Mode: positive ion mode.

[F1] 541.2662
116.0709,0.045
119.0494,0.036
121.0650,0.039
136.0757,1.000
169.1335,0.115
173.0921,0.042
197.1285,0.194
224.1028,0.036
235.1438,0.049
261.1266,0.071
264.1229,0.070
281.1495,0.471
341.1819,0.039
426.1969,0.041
No confident match or formula. Eluted at 2.5 min.

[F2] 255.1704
86.0970,0.041 [C5H12N+]
96.0812,0.091 [C6H10N+]
102.0554,0.058 [C4H8NO2+]
112.1124,0.146 [C7H14N+]
124.0759,0.084 [C7H10NO+]
130.1228,0.032
158.1176,1.000 [C8H16NO2+ loss of C5H7NO]
180.1383,0.028
192.1383,0.043 [C12H18NO+ loss of CH5NO2]
209.1648,0.141 [C12H21N2O+ loss of CH2O2]
226.1436,0.030
227.1755,0.031
238.1437,0.022
255.1704,0.380 [precursor]
Ion C13H23N2O3+, likely [M+H]+ of C13H22N2O3; structure open. (p = 0.86). Eluted at 2.5 min.

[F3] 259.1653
82.0657,0.043
84.0814,1.000 [C5H10N+]
85.0654,0.121 [C5H9O+]
86.0970,0.085 [C5H12N+]
101.1078,0.065 [C5H13N2+]
114.0917,0.100 [C6H12NO+]
129.1024,0.591 [C6H13N2O+]
130.0864,0.303 [C6H12NO2+]
147.1129,0.161 [C6H15N2O2+]
168.1383,0.035
195.1493,0.322
196.1331,0.032 [C11H18NO2+ loss of CH5NO2]
241.1547,0.224 [C12H21N2O3+ loss of H2O]
259.1653,0.678 [precursor]
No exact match. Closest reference: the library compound, CCCC=CC(=O)NC(CCCCN)C(=O)O ([M+H]+ 243.1703), shifted by +15.9949 (+O). Formula C12H22N2O4, [M+H]+. Suggests an extra oxygen (hydroxylated or oxidized form). The formula is firmer than the structure. Eluted at 2.5 min.

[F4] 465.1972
86.0606,0.986 [C4H8NO+]
86.0970,0.057 [C5H12N+]
110.0716,0.140 [C5H8N3+]
120.0810,0.483 [C8H10N+]
143.0816,0.266 [C6H11N2O2+]
148.0605,0.082 [C5H10NO4+]
156.0768,0.126 [C6H10N3O2+]
171.0765,0.467 [C7H11N2O3+]
197.0921,0.102 [C9H13N2O3+]
205.0820,0.238 [C7H13N2O5+]
233.1285,0.213 [C13H17N2O2+]
261.1235,0.228 [C14H17N2O3+]
318.1293,1.000 [C12H20N3O7+]
465.1953,0.479 [precursor]
Ion C21H29N4O8+, likely [M+H]+ of C21H28N4O8; structure open. (p = 0.99). Eluted at 2.4 min.
Chance of each structure for C21H28N4O8 [M+H]+: NC(Cc1ccccc1)C(=O)N1CC(O)CC1C(=O)NCC(=O)NC(CCC(=O)O)C(=O)O (in silico): 0.21; something else: 0.79

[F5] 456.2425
84.0813,0.045 [C5H10N+]
86.0606,0.291 [C4H8NO+]
86.0970,0.106 [C5H12N+]
116.0709,0.526 [C5H10NO2+]
127.0867,0.435 [C6H11N2O+]
143.0815,0.171 [C6H11N2O2+]
143.1179,0.107 [C7H15N2O+]
155.0815,0.238 [C7H11N2O2+]
171.0764,0.378 [C7H11N2O3+]
173.0921,0.416 [C7H13N2O3+]
268.1290,0.028
286.1397,1.000 [C12H20N3O5+]
302.1711,0.088 [C13H24N3O5+]
456.2421,0.084 [precursor]
Ion C20H34N5O7+, likely [M+H]+ of C20H33N5O7; structure open. (p = 0.98). Eluted at 2.5 min.

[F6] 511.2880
116.0709,0.104 [C5H10NO2+]
127.0867,0.088 [C6H11N2O+]
155.0815,0.143 [C7H11N2O2+]
173.0921,0.217 [C7H13N2O3+]
183.1492,1.000 [C10H19N2O+]
211.1441,0.119 [C11H19N2O2+]
226.1186,0.439 [C10H16N3O3+]
240.1706,0.097 [C12H22N3O2+]
268.1654,0.087 [C13H22N3O3+]
311.2076,0.486
339.2026,0.191 [C16H27N4O4+]
368.2292,0.232 [C17H30N5O4+]
383.2288,0.156 [C18H31N4O5+]
396.2241,0.252 [C18H30N5O5+]
Ion C23H39N6O7+, likely [M+H]+ of C23H38N6O7; structure open. Class: Polypeptides. (p = 0.93). Eluted at 2.6 min.

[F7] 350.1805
86.0970,0.104 [C5H12N+]
112.0873,0.122 [C5H10N3+]
116.0709,0.263 [C5H10NO2+]
120.0810,0.435 [C8H10N+]
132.0657,0.123 [C5H10NO3+]
158.0925,0.265 [C6H12N3O2+]
173.1286,0.121 [C8H17N2O2+]
175.1190,0.182 [C6H15N4O2+]
190.0976,0.187 [C10H12N3O+]
191.1005,0.171
203.1301,0.092 [C11H15N4+]
217.1337,0.280 [C13H17N2O+]
245.1284,0.119 [C14H17N2O2+]
350.1812,1.000 [precursor]
Ion C16H24N5O4+, likely [M+H]+ of C16H23N5O4; structure open. Class: Carboxylic acids and derivatives. (p = 0.97). Eluted at 2.4 min.

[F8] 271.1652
83.0861,0.133 [C6H11+]
84.0814,0.113 [C5H10N+]
86.0970,0.047 [C5H12N+]
112.0760,0.389 [C6H10NO+]
112.1123,0.047 [C7H14N+]
126.1279,0.055 [C8H16N+]
140.0706,0.174 [C7H10NO2+]
140.0818,0.045
154.0863,0.501 [C8H12NO2+]
174.1126,0.073 [C8H16NO3+ loss of C5H7NO]
208.1333,0.456 [C12H18NO2+ loss of CH5NO2]
225.1599,0.145 [C12H21N2O2+ loss of CH2O2]
254.1387,1.000 [C13H20NO4+ loss of NH3]
271.1651,0.765 [precursor]
Ion C13H23N2O4+, likely [M+H]+ of C13H22N2O4; structure open. Class: Carboxylic acids and derivatives. (p = 0.75). Eluted at 2.6 min.

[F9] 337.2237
95.0608,0.077 [C5H7N2+]
107.0607,0.080 [C6H7N2+]
147.0553,0.081 [C8H7N2O+]
151.1230,0.431 [C9H15N2+]
161.1074,0.409 [C10H13N2+]
163.1230,0.436 [C10H15N2+]
178.0992,0.080
178.1339,1.000 [C10H16N3+]
189.1023,0.542 [C11H13N2O+]
224.1394,0.091 [C11H18N3O2+]
274.1913,0.088 [C16H24N3O+ loss of CH5NO2]
319.2128,0.076 [C17H27N4O2+ loss of H2O]
320.1967,0.439 [C17H26N3O3+ loss of NH3]
337.2232,0.531 [precursor]
Ion C17H29N4O3+, likely [M+H]+ of C17H28N4O3; structure open. (p = 0.99). Eluted at 2.5 min.

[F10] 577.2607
86.0606,0.319 [C4H8NO+]
120.0810,0.514 [C8H10N+]
132.0656,0.260 [C5H10NO3+]
143.0815,0.287 [C6H11N2O2+]
171.0764,1.000 [C7H11N2O3+]
188.1030,0.305 [C7H14N3O3+]
203.1178,0.052 [C12H15N2O+]
263.1390,0.078 [C14H19N2O3+]
279.1338,0.145 [C14H19N2O4+]
290.1497,0.145 [C15H20N3O3+]
318.1447,0.477 [C16H20N3O4+]
418.2084,0.194
446.2033,0.226 [C21H28N5O6+]
449.2031,0.362 [C21H29N4O7+]
Ion C26H37N6O9+, likely [M+H]+ of C26H36N6O9; structure open. (p = 0.99). Eluted at 2.6 min.

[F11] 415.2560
86.0970,0.548 [C5H12N+]
116.0709,1.000 [C5H10NO2+]
159.1128,0.071 [C7H15N2O2+]
169.0972,0.038
173.1286,0.132 [C8H17N2O2+]
183.1129,0.427 [C9H15N2O2+]
201.1234,0.278 [C9H17N2O3+]
215.1390,0.209 [C10H19N2O3+]
222.1600,0.059 [C12H20N3O+]
237.1598,0.099 [C13H21N2O2+]
254.1859,0.024
282.1812,0.875 [C14H24N3O3+]
300.1919,0.100 [C14H26N3O4+]
415.2619,0.049
Ion C19H35N4O6+, likely [M+H]+ of C19H34N4O6; structure open. (p = 1.00). Eluted at 2.6 min.
Chance of each structure for C19H34N4O6 [M+H]+: CC(C)CC(N)C(=O)NC(CO)C(=O)NC(C(=O)N1CCCC1C(=O)O)C(C)C (in silico): 0.12; CCC(C)C(N)C(=O)NC(CO)C(=O)NC(C(=O)N1CCCC1C(=O)O)C(C)C (in silico): 0.07; something else: 0.81

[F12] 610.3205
86.0606,0.127 [C4H8NO+]
86.0970,0.082 [C5H12N+]
127.0867,1.000 [C6H11N2O+]
155.0815,0.785 [C7H11N2O2+]
171.0764,0.108 [C7H11N2O3+]
183.1492,0.246 [C10H19N2O+]
189.0870,0.451 [C7H13N2O4+]
229.1184,0.177 [C10H17N2O4+]
268.1295,0.093
286.1401,0.607
286.1755,0.106 [C13H24N3O4+]
343.1614,0.162 [C14H23N4O6+]
456.2459,0.103 [C20H34N5O7+]
610.3199,0.645 [precursor]
Ion C27H44N7O9+, likely [M+H]+ of C27H43N7O9; structure open. (p = 0.98). Eluted at 2.4 min.

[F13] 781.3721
86.0606,0.134 [C4H8NO+]
116.0709,0.164 [C5H10NO2+]
127.0868,0.348 [C6H11N2O+]
132.0657,0.138 [C5H10NO3+]
155.0816,0.333 [C7H11N2O2+]
171.0765,0.234 [C7H11N2O3+]
173.0922,0.195 [C7H13N2O3+]
229.1184,1.000 [C10H17N2O4+]
268.1292,0.216
286.1398,0.217
399.1875,0.325
496.2403,0.349
553.2615,0.266
781.3767,0.150 [precursor]
Ion C34H53N8O13+, likely [M+H]+ of C34H52N8O13; structure open. (p = 0.93). Eluted at 2.5 min.

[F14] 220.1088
84.0813,0.010
86.0969,0.008
120.0808,0.005
133.0634,0.012
133.0758,0.006
147.0916,0.054 [C9H11N2+ loss of C2H3NO2]
150.0660,0.013
159.0790,0.011
174.1025,0.372 [C10H12N3+ loss of CH2O2]
192.1130,0.497 [C10H14N3O+ loss of CO]
220.1079,1.000 [precursor]
Ion C11H14N3O2+, likely [M+H]+ of C11H13N3O2; structure open. (p = 0.99). Eluted at 2.6 min.

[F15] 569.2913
86.0606,0.192 [C4H8NO+]
86.0970,0.065 [C5H12N+]
116.0709,0.127 [C5H10NO2+]
127.0867,0.124 [C6H11N2O+]
132.0656,0.142 [C5H10NO3+]
143.0815,0.132 [C6H11N2O2+]
155.0815,0.156 [C7H11N2O2+]
171.0764,0.448 [C7H11N2O3+]
173.0921,0.098 [C7H13N2O3+]
229.1183,1.000 [C10H17N2O4+]
268.1292,0.087 [C12H18N3O4+]
286.1397,0.313 [C12H20N3O5+]
399.1872,0.573 [C17H27N4O7+]
569.2973,0.082 [precursor]
Ion C25H41N6O9+, likely [M+H]+ of C25H40N6O9; structure open. (p = 0.90). Eluted at 2.6 min.
Chance of each structure for C25H40N6O9 [M+H]+: CC(C)CC(NC(=O)CN)C(=O)N1CC(O)CC1C(=O)NCC(=O)N1CCCC1C(=O)N1CC(O)CC1C(=O)O (in silico): 0.08; CCC(C)C(NC(=O)CN)C(=O)N1CC(O)CC1C(=O)NCC(=O)N1CCCC1C(=O)N1CC(O)CC1C(=O)O (in silico): 0.03; something else: 0.89

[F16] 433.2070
86.0606,0.664 [C4H8NO+]
114.0552,0.057 [C5H8NO2+]
116.0708,0.897 [C5H10NO2+]
120.0809,0.614 [C8H10N+]
142.0499,0.043 [C6H8NO3+]
143.0815,0.209 [C6H11N2O2+]
171.0764,0.479 [C7H11N2O3+]
173.0921,0.978 [C7H13N2O3+]
233.1283,0.298 [C13H17N2O2+]
261.1232,0.320 [C14H17N2O3+]
286.1396,1.000 [C12H20N3O5+]
296.1238,0.057 [C13H18N3O5+]
318.1443,0.110 [C16H20N3O4+]
433.2083,0.575 [precursor]
Ion C21H29N4O6+, likely [M+H]+ of C21H28N4O6; structure open. (p = 1.00). Eluted at 2.6 min.
Chance of each structure for C21H28N4O6 [M+H]+: NC(Cc1ccccc1)C(=O)N1CC(O)CC1C(=O)NCC(=O)N1CCCC1C(=O)O (in silico): 0.22; something else: 0.78

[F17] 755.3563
86.0606,0.384 [C4H8NO+]
127.0867,0.137 [C6H11N2O+]
143.0815,0.181 [C6H11N2O2+]
143.1178,0.055 [C7H15N2O+]
155.0815,0.110 [C7H11N2O2+]
171.0764,0.744 [C7H11N2O3+]
205.0818,0.073 [C7H13N2O5+]
268.1290,0.112 [C12H18N3O4+]
286.1396,0.071 [C12H20N3O5+]
318.1294,0.531
410.2408,0.057 [C18H36NO9+]
415.1822,1.000
585.2513,0.919
755.3569,0.058 [precursor]
Best formula C31H54N4O17 as [M+H]+; not identified further. Eluted at 2.6 min.

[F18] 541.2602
116.0709,0.188 [C5H10NO2+]
136.0758,0.224 [C8H10NO+]
169.1336,1.000 [C9H17N2O+]
173.0922,0.317 [C7H13N2O3+]
197.1285,0.274 [C10H17N2O2+]
224.1030,0.277 [C10H14N3O3+]
252.0978,0.188 [C11H14N3O4+]
263.1390,0.330 [C14H19N2O3+]
270.1085,0.239 [C11H16N3O5+]
323.1714,0.211
341.1819,0.342
369.1741,0.309 [C11H25N6O8+]
426.1966,0.329 [C18H28N5O7+]
541.2573,0.175 [precursor]
Ion C23H37N6O9+, likely [M+H]+ of C23H36N6O9; structure open. (p = 0.99). Eluted at 2.6 min.

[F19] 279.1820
84.0813,0.012
86.0605,0.016
86.0969,0.019
120.0809,0.044 [C8H10N+]
163.0863,0.081 [C9H11N2O+]
181.0971,0.773 [C9H13N2O2+ loss of C5H10N2]
234.1599,1.000 [C13H20N3O+ loss of CH3NO]
262.1548,0.239 [C14H20N3O2+ loss of NH3]
279.1805,0.055 [precursor]
Ion C14H23N4O2+, likely [M+H]+ of C14H22N4O2; structure open. (p = 0.85). Eluted at 2.3 min.
Chance of each structure for C14H22N4O2 [M+H]+: Cc1nc(C(=O)NC(C(N)=O)C(C)C)c2n1CCCC2 (in silico): 0.13; something else: 0.87

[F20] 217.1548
84.0813,0.010
86.0970,1.000 [C5H12N+]
104.0711,0.011
118.0865,0.046 [C5H12NO2+ loss of C5H9NO]
120.0810,0.012
132.1020,0.388 [C6H14NO2+ loss of C4H7NO]
157.0760,0.042
171.1492,0.135 [C9H19N2O+ loss of CH2O2]
199.0867,0.092
217.1555,0.134 [precursor]
Ion C10H21N2O3+, likely [M+H]+ of C10H20N2O3; structure open. (p = 0.98). Eluted at 2.4 min.

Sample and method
Sample origin: Alteromonas
Acquired on: Q Exactive
Preparation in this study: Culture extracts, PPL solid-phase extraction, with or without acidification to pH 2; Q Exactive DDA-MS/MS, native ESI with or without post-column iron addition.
Extract: PPL SPE, not acidified
Medium: iron-supplemented medium
Genotype: wild type
Title: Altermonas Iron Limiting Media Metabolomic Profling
